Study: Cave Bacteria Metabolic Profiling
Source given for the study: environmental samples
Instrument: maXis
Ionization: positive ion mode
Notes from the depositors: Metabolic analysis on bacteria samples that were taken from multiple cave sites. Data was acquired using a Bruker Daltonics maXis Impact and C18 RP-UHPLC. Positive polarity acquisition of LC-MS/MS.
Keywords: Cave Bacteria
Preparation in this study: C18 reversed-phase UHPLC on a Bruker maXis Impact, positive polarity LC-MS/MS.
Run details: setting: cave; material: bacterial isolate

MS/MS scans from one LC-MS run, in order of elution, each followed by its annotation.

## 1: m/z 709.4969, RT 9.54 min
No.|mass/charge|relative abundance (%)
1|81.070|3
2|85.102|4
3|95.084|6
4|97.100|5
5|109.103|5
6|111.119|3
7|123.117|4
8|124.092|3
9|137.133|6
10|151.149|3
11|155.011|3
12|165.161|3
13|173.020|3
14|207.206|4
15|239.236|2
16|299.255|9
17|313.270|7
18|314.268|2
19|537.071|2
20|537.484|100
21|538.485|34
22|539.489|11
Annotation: C37H74O10P+; most likely C37H73O10P as [M+H]+. No structure assigned. (p = 0.95).
Peak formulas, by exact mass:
299.255 = C18H35O3+
137.133 = C10H17+
123.117 = C9H15+
109.103 = C8H13+
97.100 = C7H13+
95.084 = C7H11+

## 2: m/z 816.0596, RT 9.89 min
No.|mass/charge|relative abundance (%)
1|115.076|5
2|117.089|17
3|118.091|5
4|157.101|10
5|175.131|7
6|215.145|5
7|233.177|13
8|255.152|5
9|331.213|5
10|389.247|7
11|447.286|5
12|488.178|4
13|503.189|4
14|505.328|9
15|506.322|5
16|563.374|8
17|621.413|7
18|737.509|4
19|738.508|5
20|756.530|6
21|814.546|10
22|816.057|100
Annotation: No confident match or formula.

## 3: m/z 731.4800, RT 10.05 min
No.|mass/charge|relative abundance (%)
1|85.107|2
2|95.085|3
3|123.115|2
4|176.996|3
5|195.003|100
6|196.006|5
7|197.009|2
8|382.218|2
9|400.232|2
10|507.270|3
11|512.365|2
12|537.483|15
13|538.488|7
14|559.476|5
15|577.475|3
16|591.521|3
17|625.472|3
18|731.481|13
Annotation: C37H73NaO10P+; most likely C37H73O10P as [M+Na]+. No structure assigned. Likely class: Glycerophospholipids. (p = 0.93).
Peak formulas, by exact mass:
731.481 = C37H73NaO10P+ (precursor)
195.003 = C3H9NaO6P+

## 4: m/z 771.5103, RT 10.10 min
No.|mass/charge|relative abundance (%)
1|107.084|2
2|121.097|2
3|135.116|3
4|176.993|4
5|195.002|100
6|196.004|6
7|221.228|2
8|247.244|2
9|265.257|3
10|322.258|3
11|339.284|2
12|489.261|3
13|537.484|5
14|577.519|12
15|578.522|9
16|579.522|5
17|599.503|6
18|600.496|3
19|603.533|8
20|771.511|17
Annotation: C40H77NaO10P+; most likely C40H77O10P as [M+Na]+. No structure assigned. (p = 0.93).
Peak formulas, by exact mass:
771.511 = C40H77NaO10P+ (precursor)
195.002 = C3H9NaO6P+

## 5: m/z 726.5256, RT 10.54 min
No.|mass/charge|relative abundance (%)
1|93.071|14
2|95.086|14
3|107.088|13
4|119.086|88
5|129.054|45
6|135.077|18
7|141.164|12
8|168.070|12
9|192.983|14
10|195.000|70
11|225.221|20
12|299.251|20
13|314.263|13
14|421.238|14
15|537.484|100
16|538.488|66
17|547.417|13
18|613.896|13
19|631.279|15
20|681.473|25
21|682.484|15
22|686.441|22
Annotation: Lipid: PG 31:0 (C37H73O10P, [M+NH4]+). Sum composition; the individual chains are not resolved.
Peak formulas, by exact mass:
681.473 = C35H70O10P+
225.221 = C15H29O+
141.164 = C10H21+
129.054 = C6H9O3+
119.086 = C9H11+
95.086 = C7H11+
93.071 = C7H9+

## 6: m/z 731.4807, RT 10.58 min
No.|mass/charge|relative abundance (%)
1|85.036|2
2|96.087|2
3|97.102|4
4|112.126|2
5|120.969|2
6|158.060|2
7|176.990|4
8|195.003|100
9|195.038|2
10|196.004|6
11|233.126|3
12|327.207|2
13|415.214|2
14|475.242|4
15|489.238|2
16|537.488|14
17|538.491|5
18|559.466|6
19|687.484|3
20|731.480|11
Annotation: Composition C37H73NaO10P+; not identified further. Likely class: Glycerophospholipids. (p = 0.99).
Peak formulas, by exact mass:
731.480 = C37H73NaO10P+ (precursor)
195.003 = C3H9NaO6P+
97.102 = C7H13+

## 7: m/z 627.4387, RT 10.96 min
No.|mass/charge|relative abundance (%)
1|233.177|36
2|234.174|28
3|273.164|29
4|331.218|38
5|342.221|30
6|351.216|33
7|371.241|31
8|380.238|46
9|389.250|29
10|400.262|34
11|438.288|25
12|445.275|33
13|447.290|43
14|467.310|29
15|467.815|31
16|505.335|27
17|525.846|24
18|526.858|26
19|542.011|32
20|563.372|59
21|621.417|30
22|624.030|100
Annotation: Not annotated.

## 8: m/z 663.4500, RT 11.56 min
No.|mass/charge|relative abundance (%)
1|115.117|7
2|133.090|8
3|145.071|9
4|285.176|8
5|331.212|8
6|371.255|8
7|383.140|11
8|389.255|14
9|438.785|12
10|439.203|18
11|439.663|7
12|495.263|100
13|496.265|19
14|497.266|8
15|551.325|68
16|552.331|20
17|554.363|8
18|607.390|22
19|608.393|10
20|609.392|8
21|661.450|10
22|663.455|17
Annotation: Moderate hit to Tris(2,4-di-tert-butylphenyl)phosphate, CC(C)(C)c1ccc(OP(=O)(Oc2ccc(C(C)(C)C)cc2C(C)(C)C)Oc2ccc(C(C)(C)C)cc2C(C)(C)C)c(C(C)(C)C)c1; C42H63O4P as [M+H]+. The formula is firmer than the structure. Belongs to Organic acids and derivatives > Organic phosphoric acids and derivatives.
Peak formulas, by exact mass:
607.390 = C38H56O4P+
551.325 = C34H48O4P+
495.263 = C30H40O4P+
439.203 = C26H32O4P+
383.140 = C22H24O4P+

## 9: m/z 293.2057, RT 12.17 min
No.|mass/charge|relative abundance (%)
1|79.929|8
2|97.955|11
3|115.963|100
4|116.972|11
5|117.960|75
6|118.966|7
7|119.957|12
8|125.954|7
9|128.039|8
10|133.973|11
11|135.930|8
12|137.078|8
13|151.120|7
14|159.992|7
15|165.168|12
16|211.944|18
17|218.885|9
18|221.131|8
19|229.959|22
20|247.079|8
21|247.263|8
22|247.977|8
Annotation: No confident match or formula.

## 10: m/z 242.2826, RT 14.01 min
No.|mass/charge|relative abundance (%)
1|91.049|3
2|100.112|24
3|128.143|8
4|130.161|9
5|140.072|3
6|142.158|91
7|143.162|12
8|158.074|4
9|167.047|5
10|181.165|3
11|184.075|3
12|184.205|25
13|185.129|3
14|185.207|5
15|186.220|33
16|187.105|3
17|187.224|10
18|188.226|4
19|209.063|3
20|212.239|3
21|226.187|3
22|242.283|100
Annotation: [M]+ of C16H36N: Tetrabutylammonium, CCCC[N+](CCCC)(CCCC)CCCC. Likely class: Organonitrogen compounds. (p = 0.93).
Ranked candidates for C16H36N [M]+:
Tetrabutylammonium, CCCC[N+](CCCC)(CCCC)CCCC (93%)
none of these (7%)
Peak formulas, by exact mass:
242.283 = C16H36N+ (precursor)
186.220 = C12H28N+
184.205 = C12H26N+
142.158 = C9H20N+
130.161 = C8H20N+
128.143 = C8H18N+
100.112 = C6H14N+
